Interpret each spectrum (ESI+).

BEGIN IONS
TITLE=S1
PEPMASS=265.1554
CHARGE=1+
72.0819 5 C4H10N+
89.1081 4 C4H13N2+
145.0288 34 C9H5O2+
177.0551 100 C10H9O3+ feruloyl acylium
248.1292 6 C14H18NO3+ (NH3 lost)
265.1554 18 precursor
END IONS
Putatively Feruloylputrescine (C14H20N2O3, [M+H]+): O=C(C=Cc1ccc(O)c(OC)c1)NCCCCN. Compound class: Cinnamic acids and derivatives. Eluted at 0.9 min.

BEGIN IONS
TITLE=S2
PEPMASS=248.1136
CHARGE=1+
69.0709 7 C5H9+
71.0138 14 C3H3O2+
86.0973 100 C5H12N+
89.0241 12 C3H5O3+
132.1023 10 C6H14NO2+
134.0455 10 C4H8NO4+
156.1025 13
202.1078 58 C9H16NO4+ (CH2O2 lost)
END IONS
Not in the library, but it fragments like 2-(3-carboxypropanoylamino)-3-methylpentanoic acid (CCC(C)C(NC(=O)CCC(=O)O)C(=O)O) offset by +15.9949 = +O. That gives C10H17NO6 ([M+H]+). The scaffold is a hypothesis. Eluted at 1.0 min.

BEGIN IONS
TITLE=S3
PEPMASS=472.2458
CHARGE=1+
54.0566 4
70.0661 5 C4H8N+
72.0818 10 C4H10N+
113.0712 4 C5H9N2O+
123.0445 18 C7H7O2+
155.1180 11 C8H15N2O+
163.0393 13 C9H7O3+
165.0552 16 C9H9O3+
172.1456 5 C8H18N3O+
192.1018 7 C11H14NO2+
220.0987 18 C12H14NO3+
222.1130 75 C12H16NO3+
244.7726 4
293.1843 5
310.2133 9 C16H28N3O3+
336.1926 6 C17H26N3O4+
444.2530 4 C24H34N3O5+ (CO lost)
472.2456 100 precursor
END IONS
Likely formula C25H33N3O6 ([M+H]+, ion C25H34N3O6+). Eluted at 1.0 min.
Chance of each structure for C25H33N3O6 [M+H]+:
  O=C(C=Cc1ccc(O)c(O)c1)NCCCNCCCCNC(=O)CCc1ccc(O)c(O)c1: 0.49
  NCCCNCCCCN(C(=O)C=Cc1ccc(O)c(O)c1)C(=O)CCc1ccc(O)c(O)c1: 0.05
  O=C1CCc2cc(O)c(O)cc2C(c2ccc(O)c(O)c2)CC(=O)NCCCCNCCCN1: 0.04
  not listed: 0.42

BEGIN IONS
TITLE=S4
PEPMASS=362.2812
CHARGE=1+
100.1129 100 C6H14N+
126.1281 8 C8H16N+
147.0446 50 C9H7O2+
362.2817 54 precursor
END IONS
Likely formula C21H35N3O2 ([M+H]+, ion C21H36N3O2+). Class: Cinnamic acids and derivatives. Eluted at 1.0 min.
Chance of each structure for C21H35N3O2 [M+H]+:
  CN(C)CCCCN(CCCCN(C)C)C(=O)C=Cc1ccc(O)cc1 (in silico): 0.23
  not listed: 0.77

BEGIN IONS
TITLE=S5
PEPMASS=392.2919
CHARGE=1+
100.1129 100 C6H14N+
126.1284 7 C8H16N+
145.0289 30 C9H5O2+
177.0551 72 C10H9O3+
216.2448 7 C12H30N3+
392.2916 69 precursor
END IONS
Likely formula C22H37N3O3 ([M+H]+, ion C22H38N3O3+). Eluted at 1.0 min.
Chance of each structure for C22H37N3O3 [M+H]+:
  COc1cc(C=CC(=O)N(CCCCN(C)C)CCCCN(C)C)ccc1O (in silico): 0.21
  not listed: 0.79

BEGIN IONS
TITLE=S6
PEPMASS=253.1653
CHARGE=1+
57.0346 52 C3H5O+
69.0709 100 C5H9+
71.0865 10 C5H11+
75.0450 83 C3H7O2+
87.0450 12 C4H7O2+
87.0813 19 C5H11O+
91.0395 4 C3H7O3+
93.0555 78 C3H9O3+
161.1177 36 C8H17O3+ (C3H8O3 lost)
253.1653 32 precursor
END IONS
Likely formula C11H24O6 ([M+H]+, ion C11H25O6+). Class: Glycerolipids. Eluted at 1.1 min.
Chance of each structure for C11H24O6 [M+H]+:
  CC(C)(COCC(O)CO)COCC(O)CO: 0.18
  3-[5-(2,3-dihydroxypropoxy)pentoxy]propane-1,2-diol, OCC(O)COCCCCCOCC(O)CO: 0.13
  3-[2-(2,3-dihydroxypropoxymethyl)butoxy]propane-1,2-diol, CCC(COCC(O)CO)COCC(O)CO: 0.07
  not listed: 0.62

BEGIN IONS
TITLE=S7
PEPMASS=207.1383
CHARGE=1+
67.0551 11 C5H7+
85.0292 13 C4H5O2+
85.0655 9 C5H9O+
93.0706 8 C7H9+
95.0862 100 C7H11+
105.0702 10 C8H9+
107.0860 14 C8H11+
119.0859 18 C9H11+ (C4H8O2 lost)
121.1014 16 C9H13+ (C4H6O2 lost)
123.0809 48 C8H11O+ (C5H8O lost)
123.1170 9 C9H15+ (C4H4O2 lost)
135.1170 9 C10H15+ (C3H4O2 lost)
147.1170 20 C11H15+ (C2H4O2 lost)
149.0963 54 C10H13O+ (C3H6O lost)
161.1325 11 C12H17+ (CH2O2 lost)
165.1271 9 C11H17O+ (C2H2O lost)
189.1278 23 C13H17O+ (H2O lost)
207.1382 37 precursor
END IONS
Ion formula C13H19O2+; adduct and structure open. Eluted at 1.1 min.

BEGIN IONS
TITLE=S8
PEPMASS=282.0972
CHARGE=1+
71.0135 6 C3H3O2+
89.0238 6 C3H5O3+
120.0810 100 C8H10N+
166.0864 10 C9H12NO2+
190.0864 5 C11H12NO2+ (C2H4O4 lost)
236.0913 19 C12H14NO4+ (CH2O2 lost)
END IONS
Likely formula C13H15NO6 ([M+H]+, ion C13H16NO6+). Class: Carboxylic acids and derivatives. Eluted at 1.2 min.
Chance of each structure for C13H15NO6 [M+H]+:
  O=C(CC(O)C(=O)O)NC(Cc1ccccc1)C(=O)O (in silico): 0.18
  O=C(O)CC(O)C(=O)NC(Cc1ccccc1)C(=O)O (in silico): 0.05
  not listed: 0.77

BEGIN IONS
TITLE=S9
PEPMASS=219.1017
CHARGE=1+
87.1008 7
125.8644 7
129.0701 14 C10H9+ (C3H6O3 lost)
131.0859 24 C10H11+ (C3H4O3 lost)
141.0698 20 C11H9+ (C2H6O3 lost)
157.0644 17 C11H9O+ (C2H6O2 lost)
158.0734 11 C11H10O+•
159.0810 19 C11H11O+ (C2H4O2 lost)
160.0753 13
169.0645 9 C12H9O+ (CH6O2 lost)
170.0728 7
172.9527 12
174.0678 46 C11H10O2+•
189.0911 77 C12H13O2+ (CH2O lost)
190.9632 13
201.0912 31 C13H13O2+ (H2O lost)
202.0876 9
219.1014 100 precursor
END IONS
Ion formula C13H15O3+; adduct and structure open. Eluted at 1.4 min.

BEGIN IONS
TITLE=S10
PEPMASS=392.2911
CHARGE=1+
100.1126 100 C6H14N+
126.1275 11 C8H16N+
130.0912 6
134.9785 6
139.9534 6
145.0289 35 C9H5O2+
177.0547 72 C10H9O3+
392.2910 66 precursor
END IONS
Likely formula C22H37N3O3 ([M+H]+, ion C22H38N3O3+). Eluted at 1.4 min.
Chance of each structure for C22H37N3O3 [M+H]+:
  COc1cc(C=CC(=O)N(CCCCN(C)C)CCCCN(C)C)ccc1O (in silico): 0.21
  not listed: 0.79

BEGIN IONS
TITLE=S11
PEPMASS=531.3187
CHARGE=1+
112.1126 6 C7H14N+
123.0442 17 C7H7O2+
165.0547 16 C9H9O3+
222.1123 100 C12H16NO3+
293.1857 50 C16H25N2O3+
531.3173 60 precursor
END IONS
Ion formula C28H43N4O6+; adduct and structure open. Class: Phenols. Eluted at 1.4 min.

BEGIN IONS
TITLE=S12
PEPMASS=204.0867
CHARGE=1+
60.0453 100 C2H6NO+
74.9408 6
96.0452 10 C5H6NO+
97.0289 11 C5H5O2+
114.0555 15 C5H8NO2+ (C3H6O3 lost)
204.0866 41 precursor
END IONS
Ion formula C8H14NO5+; adduct and structure open. Eluted at 1.4 min.
Chance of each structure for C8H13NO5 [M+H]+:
  CC1=NC2OC(CO)C(O)C(O)C2O1: 0.11
  CC(=O)NC1COC(CO)=C(O)C1O: 0.07
  CC(=O)OC1C2COC(O2)C(N)C1O: 0.07
  not listed: 0.75

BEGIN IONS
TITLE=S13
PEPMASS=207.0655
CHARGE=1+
73.0657 5
91.0549 47 C7H7+ benzyl/tropylium
95.0862 10
119.0496 85 C8H7O+ (C3H4O3 lost)
136.0520 4
147.0442 73 C9H7O2+ coumaroyl acylium
149.0237 4 C8H5O3+ (C3H6O lost)
157.0402 5
164.0471 5
175.0392 100 C10H7O3+ (CH4O lost)
179.0706 10 C10H11O3+ (CO lost)
192.0423 19 C10H8O4+•
207.0654 52 precursor
END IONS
[M+H-H2O]+, C11H12O5, COc1cc(C=CC(=O)O)cc(OC)c1O, Sinapic acid [level 2] Regioisomers cannot be ruled out by MS2. Class: Phenylpropanoids and polyketides / Cinnamic acids and derivatives. Eluted at 1.4 min.

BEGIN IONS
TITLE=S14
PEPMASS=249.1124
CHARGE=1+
91.9696 4
95.1279 3
128.0626 5 C10H8+•
129.0701 9 C10H9+
131.0862 16 C10H11+
145.0652 4 C10H9O+
157.0655 6 C11H9O+ (C3H8O3 lost)
159.0805 28 C11H11O+ (C3H6O3 lost)
161.0963 6 C11H13O+ (C3H4O3 lost)
170.0733 6 C12H10O+•
171.0805 5 C12H11O+ (C2H6O3 lost)
187.0753 16 C12H11O2+ (C2H6O2 lost)
189.0916 9 C12H13O2+ (C2H4O2 lost)
199.0762 4 C13H11O2+ (CH6O2 lost)
204.0782 12 C12H12O3+•
216.0782 5 C13H12O3+•
231.1016 6 C14H15O3+ (H2O lost)
249.1120 100 precursor
END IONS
Ion formula C14H17O4+; adduct and structure open. Eluted at 1.5 min.

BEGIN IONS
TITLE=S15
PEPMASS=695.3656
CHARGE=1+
91.9626 4
100.0762 4 C5H10NO+
123.0440 18 C7H7O2+
165.0548 19 C9H9O3+
221.1296 4 C12H17N2O2+
222.1126 100 C12H16NO3+
293.1866 19 C16H25N2O3+
695.3647 76 precursor
END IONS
Likely formula C37H50N4O9 ([M+H]+, ion C37H51N4O9+). Class: Phenols. Eluted at 1.5 min.
Chance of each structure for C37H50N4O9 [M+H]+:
  NCCCN(CCCCN(CCCNC(=O)CCc1ccc(O)c(O)c1)C(=O)CCc1ccc(O)c(O)c1)C(=O)CCc1ccc(O)c(O)c1: 0.20
  O=C(CCc1ccc(O)c(O)c1)NCCCNCCCCN(CCCNC(=O)CCc1ccc(O)c(O)c1)C(=O)CCc1ccc(O)c(O)c1 (in silico): 0.15
  not listed: 0.65

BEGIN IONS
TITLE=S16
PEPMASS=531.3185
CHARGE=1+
100.0762 5 C5H10NO+
112.1126 5 C7H14N+
123.0442 18 C7H7O2+
165.0549 16 C9H9O3+
222.1126 100 C12H16NO3+
293.1860 49 C16H25N2O3+
531.3178 61 precursor
END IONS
[M+H]+, C28H42N4O6, C(CC(=O)NCCCNCCCCNCCCNC(=O)CCc1ccc(O)c(O)c1)c1ccc(O)c(O)c1, Kukoamine A [level 2] Alternative with the same formula: Kukoamine B (NCCCN(CCCCNCCCNC(=O)CCc1ccc(O)c(O)c1)C(=O)CCc1ccc(O)c(O)c1). Class: Benzenoids > Phenols. Eluted at 1.6 min.

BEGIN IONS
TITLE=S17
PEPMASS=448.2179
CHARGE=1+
85.0290 7 C4H5O2+
97.0652 11 C6H9O+
107.0860 9 C8H11+
121.0651 7 C8H9O+
125.0595 9 C7H9O2+
139.0754 6 C8H11O2+
143.0704 8 C7H11O3+
145.1011 21 C11H13+
159.1173 7 C12H15+
163.1118 100 C11H15O+
173.0961 25 C12H13O+
187.1121 17 C13H15O+
191.1068 14 C12H15O2+
205.1220 10 C13H17O2+
215.1065 10 C14H15O2+
233.1168 41 C14H17O3+
251.1279 10 C14H19O4+
269.1388 23 C14H21O5+
END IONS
Likely formula C20H30O10 ([M+NH4]+, ion C20H34NO10+). Eluted at 1.7 min.
Chance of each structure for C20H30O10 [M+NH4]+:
  CC(C=CC(=O)O)=CC=CCC(OC1OC(CO)C(O)C(O)C1O)C(C)CC(=O)O: 0.41
  not listed: 0.59

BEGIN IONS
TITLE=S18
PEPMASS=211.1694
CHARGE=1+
67.0551 14 C5H7+
69.0706 17 C5H9+
81.0705 17 C6H9+
83.0499 11 C5H7O+
95.0862 33 C7H11+
107.0858 23 C8H11+
109.0651 9 C7H9O+
109.1017 100 C8H13+
119.0857 25
123.0807 10 C8H11O+ (C5H12O lost)
123.1170 10 C9H15+ (C4H8O2 lost)
133.1013 21 C10H13+ (C3H10O2 lost)
135.1171 90 C10H15+ (C3H8O2 lost)
137.0962 18 C9H13O+ (C4H10O lost)
151.1113 14 C10H15O+ (C3H8O lost)
151.1484 13 C11H19+ (C2H4O2 lost)
175.1488 31 C13H19+ (2 H2O lost)
193.1584 18 C13H21O+ (H2O lost)
END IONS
Ion formula C13H23O2+; adduct and structure open. Eluted at 1.8 min.

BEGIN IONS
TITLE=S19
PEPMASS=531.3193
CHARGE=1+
112.1121 5 C7H14N+
123.0440 15 C7H7O2+
145.0282 6
165.0543 18 C9H9O3+
177.0543 12
222.1119 100
293.1851 40 C16H25N2O3+
531.3159 55 precursor
END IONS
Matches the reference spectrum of Kukoamine A. Formula C28H42N4O6, ion [M+H]+, structure O=C(CCc1ccc(O)c(O)c1)NCCCNCCCCNCCCNC(=O)CCc1ccc(O)c(O)c1. The spectrum does not separate it from Kukoamine B (NCCCN(CCCCNCCCNC(=O)CCc1ccc(O)c(O)c1)C(=O)CCc1ccc(O)c(O)c1). (Benzenoids > Phenols). Eluted at 1.8 min.

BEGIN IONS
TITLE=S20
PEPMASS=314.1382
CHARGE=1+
93.0704 9 C7H9+
117.0337 4 C8H5O+
121.0649 53 C8H9O+
145.0284 49 C9H5O2+
177.0546 100 C10H9O3+ feruloyl acylium
314.1378 37 precursor
END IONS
[M+H]+, C18H19NO4, c1cc(O)ccc1CCNC(=O)C=Cc1ccc(O)c(OC)c1, feruloyltyramine [level 2] Regioisomers cannot be ruled out by MS2. Class: Phenols. Eluted at 1.9 min.

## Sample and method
Acquired on: Orbitrap
Study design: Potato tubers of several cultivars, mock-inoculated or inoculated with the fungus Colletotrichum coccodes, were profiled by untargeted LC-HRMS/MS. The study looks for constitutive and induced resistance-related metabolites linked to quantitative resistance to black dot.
Run type: pooled QC
